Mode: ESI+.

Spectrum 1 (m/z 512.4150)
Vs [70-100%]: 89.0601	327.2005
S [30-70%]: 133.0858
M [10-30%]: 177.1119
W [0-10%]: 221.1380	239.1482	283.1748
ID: Fragment formulas: 327.2005 C14H31O8+, 89.0601 C4H9O2+. Level 3: related to the [M+NH4]+ ion of Polidocanol, CCCCCCCCCCCCOCCOCCOCCOCCOCCOCCOCCOCCOCCO, with -C4H8O2 (-88.0524 Da). That gives C26H54O8 ([M+NH4]+). The formula is firmer than the structure. RT = 179 s

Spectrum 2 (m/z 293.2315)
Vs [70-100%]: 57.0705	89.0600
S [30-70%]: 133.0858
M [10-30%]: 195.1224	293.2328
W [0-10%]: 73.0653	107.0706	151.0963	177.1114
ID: Fragments: 195.1224 C8H19O5+, 107.0706 C4H11O3+, 89.0600 C4H9O2+, 57.0705 C4H9+. Likely formula C15H32O5 ([M+H]+, ion C15H33O5+). Class: Organooxygen compounds. RT = 226 s.
Possible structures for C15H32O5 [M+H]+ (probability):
2-[2-[2-(2-heptoxyethoxy)ethoxy]ethoxy]ethanol, CCCCCCCOCCOCCOCCOCCO 0.49
2-[2-[2-[2-(5-methylhexoxy)ethoxy]ethoxy]ethoxy]ethanol, CC(C)CCCCOCCOCCOCCOCCO 0.05
2-[2-[2-[2-(4-methylhexoxy)ethoxy]ethoxy]ethoxy]ethanol, CCC(C)CCCOCCOCCOCCOCCO 0.04
other 0.42

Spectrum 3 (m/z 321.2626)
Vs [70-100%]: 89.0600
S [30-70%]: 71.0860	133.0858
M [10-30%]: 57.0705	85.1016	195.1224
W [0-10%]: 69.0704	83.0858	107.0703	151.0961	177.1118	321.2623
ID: Likely formula C17H36O5 ([M+H]+, ion C17H37O5+). Class: Organooxygen compounds. RT = 240 s.
Possible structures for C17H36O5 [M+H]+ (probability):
2-[2-[2-(2-nonoxyethoxy)ethoxy]ethoxy]ethanol, CCCCCCCCCOCCOCCOCCOCCO 0.30
2-[2-[2-[2-(7-methyloctoxy)ethoxy]ethoxy]ethoxy]ethanol, CC(C)CCCCCCOCCOCCOCCOCCO 0.04
other 0.66

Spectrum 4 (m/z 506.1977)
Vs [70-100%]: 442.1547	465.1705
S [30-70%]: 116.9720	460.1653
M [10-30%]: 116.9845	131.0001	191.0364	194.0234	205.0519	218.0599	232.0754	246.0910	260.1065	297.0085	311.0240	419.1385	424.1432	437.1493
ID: Not annotated. RT = 276 s

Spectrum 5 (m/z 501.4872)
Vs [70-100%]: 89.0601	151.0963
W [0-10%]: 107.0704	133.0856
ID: Fragment formulas: 151.0963 C6H15O4+, 107.0704 C4H11O3+. Tentative composition C31H65O4+. Class: Organooxygen compounds. RT = 285 s

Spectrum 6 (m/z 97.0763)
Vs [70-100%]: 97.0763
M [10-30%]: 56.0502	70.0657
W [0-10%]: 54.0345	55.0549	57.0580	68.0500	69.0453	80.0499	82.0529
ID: Peaks explained: 80.0499 C5H6N+, 70.0657 C4H8N+, 69.0453 C3H5N2+, 68.0500 C4H6N+, 56.0502 C3H6N+, 54.0345 C3H4N+. Composition C5H9N2+; not identified further. RT = 298 s

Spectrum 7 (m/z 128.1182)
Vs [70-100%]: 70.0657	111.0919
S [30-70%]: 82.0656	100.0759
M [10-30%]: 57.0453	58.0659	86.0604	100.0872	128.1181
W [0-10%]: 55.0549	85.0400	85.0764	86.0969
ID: Peaks explained: 111.0919 C6H11N2+, 82.0656 C5H8N+, 70.0657 C4H8N+, 58.0659 C3H8N+. Composition C6H14N3+; not identified further. RT = 304 s.
Possible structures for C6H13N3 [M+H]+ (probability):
3-(3-aminopropylamino)propanenitrile, N#CCCNCCCN 0.10
(2-methyl-1,4,5,6-tetrahydropyrimidin-6-yl)methanamine, CC1=NCCC(CN)N1 0.06
other 0.84

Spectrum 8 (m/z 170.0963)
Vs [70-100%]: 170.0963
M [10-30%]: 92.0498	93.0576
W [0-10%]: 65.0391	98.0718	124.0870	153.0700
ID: Assigned ions: 153.0700 C12H9+, 92.0498 C6H6N+. Composition C12H12N+; not identified further. Class: Benzene and substituted derivatives. RT = 305 s

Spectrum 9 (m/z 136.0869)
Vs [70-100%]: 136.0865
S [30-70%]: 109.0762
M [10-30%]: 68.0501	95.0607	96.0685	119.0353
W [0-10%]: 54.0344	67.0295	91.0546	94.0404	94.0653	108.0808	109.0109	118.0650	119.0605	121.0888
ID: Fragment formulas: 119.0605 C7H7N2+, 109.0762 C6H9N2+, 95.0607 C5H7N2+, 94.0404 C4H4N3+, 68.0501 C4H6N+, 54.0344 C3H4N+. Composition C7H10N3+; not identified further. RT = 323 s

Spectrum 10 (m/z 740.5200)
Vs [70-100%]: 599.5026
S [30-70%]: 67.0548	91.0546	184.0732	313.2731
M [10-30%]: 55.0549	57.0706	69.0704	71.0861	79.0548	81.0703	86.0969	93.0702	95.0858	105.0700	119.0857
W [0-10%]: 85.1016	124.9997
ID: Main product ions: 599.5026 C39H67O4+, 313.2731 C19H37O3+, 184.0732 C5H15NO4P+, 91.0546 C7H7+. Composition C41H75NO8P+; not identified further. Class: Glycerophospholipids. RT = 334 s

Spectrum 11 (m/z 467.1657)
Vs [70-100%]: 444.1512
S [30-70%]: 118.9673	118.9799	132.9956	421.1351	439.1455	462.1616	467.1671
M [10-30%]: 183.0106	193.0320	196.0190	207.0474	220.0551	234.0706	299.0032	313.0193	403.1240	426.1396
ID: Unknown. RT = 343 s

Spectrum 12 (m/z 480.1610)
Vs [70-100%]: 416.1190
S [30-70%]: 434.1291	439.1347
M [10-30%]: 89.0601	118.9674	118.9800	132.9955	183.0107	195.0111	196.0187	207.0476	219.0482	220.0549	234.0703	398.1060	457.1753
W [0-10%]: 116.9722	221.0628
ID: No confident match or formula. RT = 349 s

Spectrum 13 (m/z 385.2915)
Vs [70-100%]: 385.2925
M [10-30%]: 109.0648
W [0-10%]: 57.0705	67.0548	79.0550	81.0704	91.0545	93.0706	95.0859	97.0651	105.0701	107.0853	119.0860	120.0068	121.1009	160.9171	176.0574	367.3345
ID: Likely formula C20H42O5 ([M+Na]+, ion C20H42NaO5+). Class: Organooxygen compounds. Another ion of the same compound would help confirm this. RT = 366 s

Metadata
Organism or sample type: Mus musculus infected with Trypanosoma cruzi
MS platform: q-exactive plus
Treatment: Trypanosoma cruzi infection
Health: chronic Chagas disease
Material: left ventricle, outer wall
Project: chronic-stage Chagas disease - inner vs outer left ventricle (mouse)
